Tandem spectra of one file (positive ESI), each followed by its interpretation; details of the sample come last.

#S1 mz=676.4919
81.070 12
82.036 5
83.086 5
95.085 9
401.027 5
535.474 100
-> PE 31:1, C36H70NO8P, [M+H]+; phosphatidylethanolamine by its class-specific fragments. tR 6.6 min.
Peaks: 95.085 C7H11+ | 83.086 C6H11+ | 81.070 C6H9+

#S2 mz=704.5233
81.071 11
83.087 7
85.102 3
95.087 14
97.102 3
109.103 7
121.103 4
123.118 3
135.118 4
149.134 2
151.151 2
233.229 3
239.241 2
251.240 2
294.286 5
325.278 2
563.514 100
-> Ion formula C38H75NO8P+; adduct and structure open. (p = 0.91). tR 6.6 min.
Peaks: 563.514 C33H72O4P+

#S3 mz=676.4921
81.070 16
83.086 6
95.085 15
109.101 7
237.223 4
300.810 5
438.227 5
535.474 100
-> [M+H]+ of PE 31:1, C36H70NO8P (rule-based lipid annotation). tR 6.7 min.
Peaks: 535.474 C34H63O4+ | 438.227 C19H37NO8P+ | 109.101 C8H13+ | 95.085 C7H11+ | 83.086 C6H11+ | 81.070 C6H9+

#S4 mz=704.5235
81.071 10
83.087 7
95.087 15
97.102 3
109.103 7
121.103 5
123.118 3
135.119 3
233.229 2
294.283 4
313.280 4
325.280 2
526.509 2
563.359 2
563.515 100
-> Ion formula C38H75NO8P+; adduct and structure open. (p = 0.91). tR 6.7 min.
Peaks: 563.515 C33H72O4P+

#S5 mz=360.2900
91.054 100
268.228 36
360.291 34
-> Ion formula C23H38NO2+; adduct and structure open. (p = 1.00). tR 6.8 min.
Peaks: 360.291 C23H38NO2+ (precursor) | 91.054 C7H7+

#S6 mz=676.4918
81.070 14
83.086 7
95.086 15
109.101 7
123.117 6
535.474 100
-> [M+H]+ of PE 31:1, C36H70NO8P (rule-based lipid annotation). tR 6.8 min.
Peaks: 123.117 C9H15+ | 109.101 C8H13+ | 95.086 C7H11+ | 83.086 C6H11+ | 81.070 C6H9+

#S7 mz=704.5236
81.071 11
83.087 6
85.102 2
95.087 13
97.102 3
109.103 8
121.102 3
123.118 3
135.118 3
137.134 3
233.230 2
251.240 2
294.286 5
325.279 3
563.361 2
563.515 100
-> Ion formula C38H75NO8P+; adduct and structure open. Likely class: Glycerophospholipids. (p = 0.91). tR 6.8 min.
Peaks: 563.515 C33H72O4P+

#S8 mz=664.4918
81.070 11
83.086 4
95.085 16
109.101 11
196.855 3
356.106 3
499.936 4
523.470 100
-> Fragments are those of a phosphatidylethanolamine. Mass fits PE 30:0, C35H70NO8P, as [M+H]+. tR 6.9 min.
Peaks: 523.470 C33H63O4+ | 109.101 C8H13+ | 95.085 C7H11+ | 81.070 C6H9+

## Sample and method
Sample origin: Escherichia coli
MS platform: Orbitrap ID-X
Preparation in this study: Culture extracts made by butanol extraction, XAD resin adsorption or methanol pellet extraction; non-targeted LC-MS/MS on an Orbitrap ID-X.
Sample: extract: methanol pellet extraction; medium: M20; method: Orbitrap ID-X LC-MS/MS
Study: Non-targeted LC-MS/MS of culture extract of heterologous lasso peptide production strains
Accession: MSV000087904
